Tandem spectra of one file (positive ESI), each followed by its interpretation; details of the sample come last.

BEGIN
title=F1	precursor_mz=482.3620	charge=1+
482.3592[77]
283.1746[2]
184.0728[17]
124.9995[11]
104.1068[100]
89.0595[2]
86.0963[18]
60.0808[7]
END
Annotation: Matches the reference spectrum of LPC O-16:0: C24H52NO6P, ion [M+H]+. (ether lysophosphatidylcholine). Retention 343 s. Energy setting: 32.
Assigned peaks: m/z 482.3592 C24H53NO6P+ precursor; m/z 184.0728 C5H15NO4P+; m/z 124.9995 C2H6O4P+; m/z 104.1068 C5H14NO+; m/z 86.0963 C5H12N+; m/z 60.0808 C3H10N+

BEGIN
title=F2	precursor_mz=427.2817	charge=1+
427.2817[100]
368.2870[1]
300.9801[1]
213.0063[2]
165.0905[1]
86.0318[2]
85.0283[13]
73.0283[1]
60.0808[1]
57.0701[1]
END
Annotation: C25H40NaO4+; most likely C25H40O4 as [M+Na]+. No structure assigned. Another ion of the same compound would help confirm this. Retention 353 s. Energy setting: 32.
Assigned peaks: m/z 427.2817 C25H40NaO4+ precursor; m/z 165.0905 C10H13O2+; m/z 85.0283 C4H5O2+; m/z 73.0283 C3H5O2+; m/z 57.0701 C4H9+

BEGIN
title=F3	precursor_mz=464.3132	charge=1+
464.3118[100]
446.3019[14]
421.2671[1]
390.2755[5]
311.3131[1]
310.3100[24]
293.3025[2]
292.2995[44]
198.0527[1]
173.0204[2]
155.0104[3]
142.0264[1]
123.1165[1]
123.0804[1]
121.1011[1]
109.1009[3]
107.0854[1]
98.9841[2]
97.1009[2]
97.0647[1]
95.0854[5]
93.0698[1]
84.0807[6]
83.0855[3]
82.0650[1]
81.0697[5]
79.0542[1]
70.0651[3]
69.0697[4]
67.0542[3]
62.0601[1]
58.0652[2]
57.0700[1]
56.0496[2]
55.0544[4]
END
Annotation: C23H47NO6P+; most likely C23H46NO6P as [M+H]+. No structure assigned. Class: Glycerophospholipids. Retention 353 s. Energy setting: 32.
Assigned peaks: m/z 464.3118 C23H47NO6P+ precursor; m/z 446.3019 C23H45NO5P+ (H2O lost); m/z 390.2755 C20H41NO4P+ (C3H6O2 lost); m/z 310.3100 C20H40NO+; m/z 292.2995 C20H38N+; m/z 173.0204 C3H10O6P+; m/z 155.0104 C3H8O5P+; m/z 109.1009 C8H13+; m/z 98.9841 H4O4P+; m/z 95.0854 C7H11+; m/z 84.0807 C5H10N+; m/z 83.0855 C6H11+; m/z 81.0697 C6H9+; m/z 70.0651 C4H8N+; m/z 69.0697 C5H9+; m/z 67.0542 C5H7+; m/z 56.0496 C3H6N+; m/z 55.0544 C4H7+
Chance of each structure for C23H46NO6P [M+H]+: CCCCCC=CCC=CCCCCCCCCNCCOP(=O)(O)OCC(O)CO (in silico) (13%); other (87%)

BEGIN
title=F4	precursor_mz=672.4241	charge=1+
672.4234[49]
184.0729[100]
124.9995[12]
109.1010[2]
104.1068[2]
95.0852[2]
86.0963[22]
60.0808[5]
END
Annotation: The ion is C35H63NO9P+. Class: Glycerophospholipids. Retention 350 s. Energy setting: 32.
Assigned peaks: m/z 672.4234 C35H63NO9P+ precursor; m/z 184.0729 C5H15NO4P+; m/z 124.9995 C2H6O4P+; m/z 86.0963 C5H12N+; m/z 60.0808 C3H10N+

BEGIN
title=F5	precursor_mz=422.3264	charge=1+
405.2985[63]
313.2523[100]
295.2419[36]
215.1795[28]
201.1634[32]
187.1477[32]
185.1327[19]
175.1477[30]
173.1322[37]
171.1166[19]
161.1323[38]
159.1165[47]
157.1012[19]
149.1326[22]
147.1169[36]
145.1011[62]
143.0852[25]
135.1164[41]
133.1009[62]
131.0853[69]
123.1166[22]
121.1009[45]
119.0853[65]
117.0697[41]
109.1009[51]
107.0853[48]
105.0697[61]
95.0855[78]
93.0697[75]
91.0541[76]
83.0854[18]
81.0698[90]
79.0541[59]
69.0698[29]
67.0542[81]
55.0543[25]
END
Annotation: The ion is C25H44NO4+. Retention 353 s. Energy setting: 32.
Assigned peaks: m/z 405.2985 C25H41O4+ (NH3 lost); m/z 313.2523 C22H33O+; m/z 295.2419 C22H31+; m/z 215.1795 C16H23+; m/z 201.1634 C15H21+; m/z 187.1477 C14H19+; m/z 185.1327 C14H17+; m/z 175.1477 C13H19+; m/z 173.1322 C13H17+; m/z 171.1166 C13H15+; m/z 161.1323 C12H17+; m/z 159.1165 C12H15+; m/z 157.1012 C12H13+; m/z 149.1326 C11H17+; m/z 147.1169 C11H15+; m/z 145.1011 C11H13+; m/z 143.0852 C11H11+; m/z 135.1164 C10H15+; m/z 133.1009 C10H13+; m/z 131.0853 C10H11+; m/z 119.0853 C9H11+; m/z 117.0697 C9H9+; m/z 109.1009 C8H13+; m/z 107.0853 C8H11+; m/z 105.0697 C8H9+; m/z 95.0855 C7H11+; m/z 93.0697 C7H9+; m/z 91.0541 C7H7+; m/z 83.0854 C6H11+; m/z 81.0698 C6H9+; m/z 79.0541 C6H7+; m/z 69.0698 C5H9+; m/z 67.0542 C5H7+; m/z 55.0543 C4H7+

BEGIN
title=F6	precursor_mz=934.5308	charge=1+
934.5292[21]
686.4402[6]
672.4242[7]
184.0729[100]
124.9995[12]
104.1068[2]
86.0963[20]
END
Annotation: No annotation. Retention 349 s. Energy setting: 32.

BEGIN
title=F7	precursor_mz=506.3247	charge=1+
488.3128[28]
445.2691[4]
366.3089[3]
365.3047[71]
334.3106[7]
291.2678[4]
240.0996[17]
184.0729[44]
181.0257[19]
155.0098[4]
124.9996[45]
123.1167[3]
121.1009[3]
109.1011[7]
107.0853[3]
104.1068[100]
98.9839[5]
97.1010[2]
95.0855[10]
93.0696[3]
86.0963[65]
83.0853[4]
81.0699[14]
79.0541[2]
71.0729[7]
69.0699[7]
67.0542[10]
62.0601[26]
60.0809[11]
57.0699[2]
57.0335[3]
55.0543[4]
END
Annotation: The ion is C25H49NO7P+. Class: Glycerophospholipids. Retention 348 s. Energy setting: 32.
Assigned peaks: m/z 488.3128 C25H47NO6P+ (H2O lost); m/z 445.2691 C23H42O6P+ (C2H7NO lost); m/z 365.3047 C23H41O3+; m/z 334.3106 C22H40NO+; m/z 240.0996 C8H19NO5P+; m/z 184.0729 C5H15NO4P+; m/z 181.0257 C5H10O5P+; m/z 155.0098 C3H8O5P+; m/z 124.9996 C2H6O4P+; m/z 109.1011 C8H13+; m/z 104.1068 C5H14NO+; m/z 98.9839 H4O4P+; m/z 95.0855 C7H11+; m/z 86.0963 C5H12N+; m/z 83.0853 C6H11+; m/z 81.0699 C6H9+; m/z 69.0699 C5H9+; m/z 67.0542 C5H7+; m/z 62.0601 C2H8NO+; m/z 60.0809 C3H10N+

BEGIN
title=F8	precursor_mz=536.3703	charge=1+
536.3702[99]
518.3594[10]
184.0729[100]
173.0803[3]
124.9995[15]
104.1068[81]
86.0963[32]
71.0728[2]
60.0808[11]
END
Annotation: Fragments are those of a lysophosphatidylcholine. Mass fits LPC 19:1, C27H54NO7P, as [M+H]+. Retention 353 s. Energy setting: 32.
Assigned peaks: m/z 536.3702 C27H55NO7P+ precursor; m/z 518.3594 C27H53NO6P+ (H2O lost); m/z 184.0729 C5H15NO4P+; m/z 124.9995 C2H6O4P+; m/z 104.1068 C5H14NO+; m/z 86.0963 C5H12N+; m/z 60.0808 C3H10N+

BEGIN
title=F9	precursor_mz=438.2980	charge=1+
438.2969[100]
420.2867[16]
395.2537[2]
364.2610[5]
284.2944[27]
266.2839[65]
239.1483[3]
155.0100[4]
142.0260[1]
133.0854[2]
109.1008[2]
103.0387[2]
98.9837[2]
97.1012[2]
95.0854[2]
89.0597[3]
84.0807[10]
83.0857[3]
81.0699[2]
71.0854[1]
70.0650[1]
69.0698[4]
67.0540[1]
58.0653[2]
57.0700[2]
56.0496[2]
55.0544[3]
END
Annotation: C21H44NO6P, seen as [M+H]+: LPE O-16:1. (ether lysophosphatidylethanolamine). Retention 346 s. Energy setting: 32.
Assigned peaks: m/z 438.2969 C21H45NO6P+ precursor; m/z 420.2867 C21H43NO5P+ (H2O lost); m/z 364.2610 C18H39NO4P+ (C3H6O2 lost); m/z 284.2944 C18H38NO+; m/z 266.2839 C18H36N+; m/z 155.0100 C3H8O5P+; m/z 142.0260 C2H9NO4P+; m/z 98.9837 H4O4P+; m/z 97.1012 C7H13+; m/z 95.0854 C7H11+; m/z 84.0807 C5H10N+; m/z 83.0857 C6H11+; m/z 81.0699 C6H9+

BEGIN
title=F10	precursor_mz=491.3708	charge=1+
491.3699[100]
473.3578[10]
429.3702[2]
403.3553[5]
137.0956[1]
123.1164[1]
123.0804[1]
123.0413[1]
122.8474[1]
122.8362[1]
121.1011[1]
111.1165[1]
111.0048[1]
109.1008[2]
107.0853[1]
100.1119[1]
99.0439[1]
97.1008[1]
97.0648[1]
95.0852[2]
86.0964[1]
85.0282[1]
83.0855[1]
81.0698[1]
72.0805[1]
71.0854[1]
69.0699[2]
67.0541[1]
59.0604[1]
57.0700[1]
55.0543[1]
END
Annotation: C28H52NaO5+; most likely C28H52O5 as [M+Na]+. No structure assigned. Another ion of the same compound would help confirm this. Retention 353 s. Energy setting: 32.
Assigned peaks: m/z 491.3699 C28H52NaO5+ precursor; m/z 473.3578 C28H50NaO4+ (H2O lost); m/z 429.3702 C27H50NaO2+ (CH2O3 lost); m/z 137.0956 C9H13O+; m/z 123.0413 C5H8NaO2+; m/z 111.1165 C8H15+; m/z 111.0048 C3H4NaO3+; m/z 109.1008 C8H13+; m/z 107.0853 C8H11+; m/z 99.0439 C5H7O2+; m/z 97.1008 C7H13+; m/z 97.0648 C6H9O+; m/z 95.0852 C7H11+; m/z 85.0282 C4H5O2+; m/z 83.0855 C6H11+; m/z 81.0698 C6H9+; m/z 71.0854 C5H11+; m/z 69.0699 C5H9+; m/z 67.0541 C5H7+; m/z 57.0700 C4H9+; m/z 55.0543 C4H7+

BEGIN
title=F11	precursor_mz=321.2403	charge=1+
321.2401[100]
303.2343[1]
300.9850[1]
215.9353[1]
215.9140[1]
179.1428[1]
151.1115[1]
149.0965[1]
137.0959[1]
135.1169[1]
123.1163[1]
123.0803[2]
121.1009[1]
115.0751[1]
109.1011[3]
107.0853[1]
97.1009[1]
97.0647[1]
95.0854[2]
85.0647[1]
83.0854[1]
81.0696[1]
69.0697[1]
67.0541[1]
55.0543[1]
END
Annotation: The ion is C20H33O3+. Retention 350 s. Energy setting: 32.
Assigned peaks: m/z 321.2401 C20H33O3+ precursor; m/z 179.1428 C12H19O+; m/z 151.1115 C10H15O+; m/z 149.0965 C10H13O+; m/z 137.0959 C9H13O+; m/z 135.1169 C10H15+; m/z 115.0751 C6H11O2+; m/z 109.1011 C8H13+; m/z 107.0853 C8H11+; m/z 97.1009 C7H13+; m/z 97.0647 C6H9O+; m/z 95.0854 C7H11+; m/z 85.0647 C5H9O+; m/z 83.0854 C6H11+; m/z 81.0696 C6H9+; m/z 69.0697 C5H9+; m/z 67.0541 C5H7+; m/z 55.0543 C4H7+

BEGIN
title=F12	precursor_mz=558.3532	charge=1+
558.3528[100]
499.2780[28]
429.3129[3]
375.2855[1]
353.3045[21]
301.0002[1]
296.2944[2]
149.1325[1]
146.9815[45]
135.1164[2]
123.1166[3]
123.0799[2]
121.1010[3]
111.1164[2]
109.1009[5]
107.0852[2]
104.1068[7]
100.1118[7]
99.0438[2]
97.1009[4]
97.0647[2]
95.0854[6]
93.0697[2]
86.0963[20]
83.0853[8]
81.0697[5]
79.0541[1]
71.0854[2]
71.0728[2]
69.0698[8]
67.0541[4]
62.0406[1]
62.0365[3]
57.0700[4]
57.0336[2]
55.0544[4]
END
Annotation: C27H54NNaO7P+; most likely C27H54NO7P as [M+Na]+. No structure assigned. Class: Glycerophospholipids. Retention 345 s. Energy setting: 32.
Assigned peaks: m/z 558.3528 C27H54NNaO7P+ precursor; m/z 499.2780 C24H45NaO7P+ (C3H9N lost); m/z 429.3129 C24H46O4P+; m/z 353.3045 C22H41O3+; m/z 296.2944 C19H38NO+; m/z 146.9815 C2H5NaO4P+; m/z 135.1164 C10H15+; m/z 109.1009 C8H13+; m/z 107.0852 C8H11+; m/z 104.1068 C5H14NO+; m/z 100.1118 C6H14N+; m/z 97.1009 C7H13+; m/z 97.0647 C6H9O+; m/z 95.0854 C7H11+; m/z 93.0697 C7H9+; m/z 86.0963 C5H12N+; m/z 83.0853 C6H11+; m/z 81.0697 C6H9+; m/z 71.0854 C5H11+; m/z 69.0698 C5H9+; m/z 67.0541 C5H7+; m/z 57.0700 C4H9+; m/z 57.0336 C3H5O+; m/z 55.0544 C4H7+

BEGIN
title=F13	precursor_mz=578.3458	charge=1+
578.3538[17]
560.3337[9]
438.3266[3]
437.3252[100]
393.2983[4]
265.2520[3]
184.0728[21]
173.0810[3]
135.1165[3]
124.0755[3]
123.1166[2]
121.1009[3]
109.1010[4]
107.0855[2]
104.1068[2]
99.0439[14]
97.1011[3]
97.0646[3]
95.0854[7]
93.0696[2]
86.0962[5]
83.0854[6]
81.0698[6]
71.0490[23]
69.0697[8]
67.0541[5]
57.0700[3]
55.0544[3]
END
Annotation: The ion is C28H53NO9P+. Class: Glycerophospholipids. Retention 343 s. Energy setting: 32.
Assigned peaks: m/z 560.3337 C28H51NO8P+ (H2O lost); m/z 437.3252 C26H45O5+; m/z 184.0728 C5H15NO4P+; m/z 99.0439 C5H7O2+; m/z 95.0854 C7H11+; m/z 86.0962 C5H12N+; m/z 83.0854 C6H11+; m/z 81.0698 C6H9+; m/z 71.0490 C4H7O+; m/z 69.0697 C5H9+; m/z 67.0541 C5H7+

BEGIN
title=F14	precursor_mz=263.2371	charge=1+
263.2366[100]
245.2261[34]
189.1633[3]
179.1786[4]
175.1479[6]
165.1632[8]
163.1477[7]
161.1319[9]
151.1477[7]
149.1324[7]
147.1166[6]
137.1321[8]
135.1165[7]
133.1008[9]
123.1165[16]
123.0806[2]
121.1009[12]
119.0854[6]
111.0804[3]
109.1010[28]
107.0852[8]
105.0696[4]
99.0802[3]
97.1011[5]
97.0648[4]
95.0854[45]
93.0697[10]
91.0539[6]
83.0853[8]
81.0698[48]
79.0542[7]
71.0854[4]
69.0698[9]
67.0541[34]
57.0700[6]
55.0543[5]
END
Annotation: The ion is C18H31O+. Class: Fatty Acyls. May be an in-source fragment. Retention 348 s. Energy setting: 32.
Assigned peaks: m/z 263.2366 C18H31O+ precursor; m/z 245.2261 C18H29+ (H2O lost); m/z 189.1633 C14H21+ (C4H10O lost); m/z 179.1786 C13H23+ (C5H8O lost); m/z 175.1479 C13H19+ (C5H12O lost); m/z 165.1632 C12H21+ (C6H10O lost); m/z 163.1477 C12H19+; m/z 161.1319 C12H17+; m/z 151.1477 C11H19+; m/z 149.1324 C11H17+; m/z 147.1166 C11H15+; m/z 137.1321 C10H17+; m/z 135.1165 C10H15+; m/z 133.1008 C10H13+; m/z 119.0854 C9H11+; m/z 111.0804 C7H11O+; m/z 109.1010 C8H13+; m/z 107.0852 C8H11+; m/z 105.0696 C8H9+; m/z 99.0802 C6H11O+; m/z 97.1011 C7H13+; m/z 97.0648 C6H9O+; m/z 95.0854 C7H11+; m/z 93.0697 C7H9+; m/z 91.0539 C7H7+; m/z 83.0853 C6H11+; m/z 81.0698 C6H9+; m/z 79.0542 C6H7+; m/z 71.0854 C5H11+; m/z 69.0698 C5H9+; m/z 67.0541 C5H7+; m/z 57.0700 C4H9+; m/z 55.0543 C4H7+

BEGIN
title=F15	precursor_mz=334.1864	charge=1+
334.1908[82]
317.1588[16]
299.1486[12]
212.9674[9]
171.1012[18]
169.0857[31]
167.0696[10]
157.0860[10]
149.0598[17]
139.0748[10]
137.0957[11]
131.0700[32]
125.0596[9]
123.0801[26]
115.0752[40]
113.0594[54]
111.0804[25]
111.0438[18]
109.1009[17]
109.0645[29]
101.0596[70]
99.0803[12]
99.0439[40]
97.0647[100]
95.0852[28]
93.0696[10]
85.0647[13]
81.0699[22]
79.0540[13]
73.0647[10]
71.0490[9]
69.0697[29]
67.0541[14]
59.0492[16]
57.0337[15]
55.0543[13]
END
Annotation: Unknown. Retention 344 s. Energy setting: 32.

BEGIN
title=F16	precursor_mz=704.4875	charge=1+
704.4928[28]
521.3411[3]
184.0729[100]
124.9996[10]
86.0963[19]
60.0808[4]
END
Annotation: No annotation. Retention 345 s. Energy setting: 32.

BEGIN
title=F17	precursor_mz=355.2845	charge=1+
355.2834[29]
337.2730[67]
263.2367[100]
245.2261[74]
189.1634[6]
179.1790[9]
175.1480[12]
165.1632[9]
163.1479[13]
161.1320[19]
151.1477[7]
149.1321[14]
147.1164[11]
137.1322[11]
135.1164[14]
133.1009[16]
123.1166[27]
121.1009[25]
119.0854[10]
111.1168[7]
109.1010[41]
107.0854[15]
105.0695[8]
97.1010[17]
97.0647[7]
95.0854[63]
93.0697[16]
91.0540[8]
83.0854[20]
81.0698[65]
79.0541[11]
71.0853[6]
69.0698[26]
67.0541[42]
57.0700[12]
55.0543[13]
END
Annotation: MG 18:2, C21H38O4, [M+H]+ (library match). Belongs to monoacylglycerol. Retention 348 s. Energy setting: 32.
Assigned peaks: m/z 355.2834 C21H39O4+ precursor; m/z 337.2730 C21H37O3+ (H2O lost); m/z 263.2367 C18H31O+ (C3H8O3 lost); m/z 245.2261 C18H29+; m/z 189.1634 C14H21+; m/z 179.1790 C13H23+; m/z 175.1480 C13H19+; m/z 165.1632 C12H21+; m/z 163.1479 C12H19+; m/z 161.1320 C12H17+; m/z 151.1477 C11H19+; m/z 149.1321 C11H17+; m/z 147.1164 C11H15+; m/z 137.1322 C10H17+; m/z 135.1164 C10H15+; m/z 133.1009 C10H13+; m/z 119.0854 C9H11+; m/z 111.1168 C8H15+; m/z 109.1010 C8H13+; m/z 107.0854 C8H11+; m/z 105.0695 C8H9+; m/z 97.1010 C7H13+; m/z 97.0647 C6H9O+; m/z 95.0854 C7H11+; m/z 93.0697 C7H9+; m/z 91.0540 C7H7+; m/z 83.0854 C6H11+; m/z 81.0698 C6H9+; m/z 79.0541 C6H7+

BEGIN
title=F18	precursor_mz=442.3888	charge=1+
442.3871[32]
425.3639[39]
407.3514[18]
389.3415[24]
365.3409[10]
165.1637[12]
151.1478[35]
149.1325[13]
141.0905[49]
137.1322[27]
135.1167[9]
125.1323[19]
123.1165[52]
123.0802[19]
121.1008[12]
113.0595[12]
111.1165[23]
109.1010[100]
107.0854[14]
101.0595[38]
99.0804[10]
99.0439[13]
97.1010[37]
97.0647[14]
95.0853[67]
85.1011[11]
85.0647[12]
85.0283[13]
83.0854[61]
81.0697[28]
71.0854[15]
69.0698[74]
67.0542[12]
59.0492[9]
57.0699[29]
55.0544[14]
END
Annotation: The ion is C26H52NO4+. Retention 351 s. Energy setting: 32.
Assigned peaks: m/z 442.3871 C26H52NO4+ precursor; m/z 425.3639 C26H49O4+ (NH3 lost); m/z 407.3514 C26H47O3+ (H2O + NH3 lost); m/z 389.3415 C26H45O2+ (2 H2O + NH3 lost); m/z 365.3409 C24H45O2+ (C2H7NO2 lost); m/z 165.1637 C12H21+; m/z 151.1478 C11H19+; m/z 149.1325 C11H17+; m/z 141.0905 C8H13O2+; m/z 137.1322 C10H17+; m/z 135.1167 C10H15+; m/z 125.1323 C9H17+; m/z 113.0595 C6H9O2+; m/z 111.1165 C8H15+; m/z 109.1010 C8H13+; m/z 107.0854 C8H11+; m/z 101.0595 C5H9O2+; m/z 99.0804 C6H11O+; m/z 99.0439 C5H7O2+; m/z 97.1010 C7H13+; m/z 97.0647 C6H9O+; m/z 95.0853 C7H11+; m/z 85.1011 C6H13+; m/z 85.0647 C5H9O+; m/z 85.0283 C4H5O2+; m/z 83.0854 C6H11+; m/z 81.0697 C6H9+; m/z 71.0854 C5H11+; m/z 69.0698 C5H9+; m/z 67.0542 C5H7+; m/z 59.0492 C3H7O+; m/z 57.0699 C4H9+; m/z 55.0544 C4H7+

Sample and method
Species: Mus musculus
Instrument: Thermo Q Exactive HF hybrid Orbitrap
Sample: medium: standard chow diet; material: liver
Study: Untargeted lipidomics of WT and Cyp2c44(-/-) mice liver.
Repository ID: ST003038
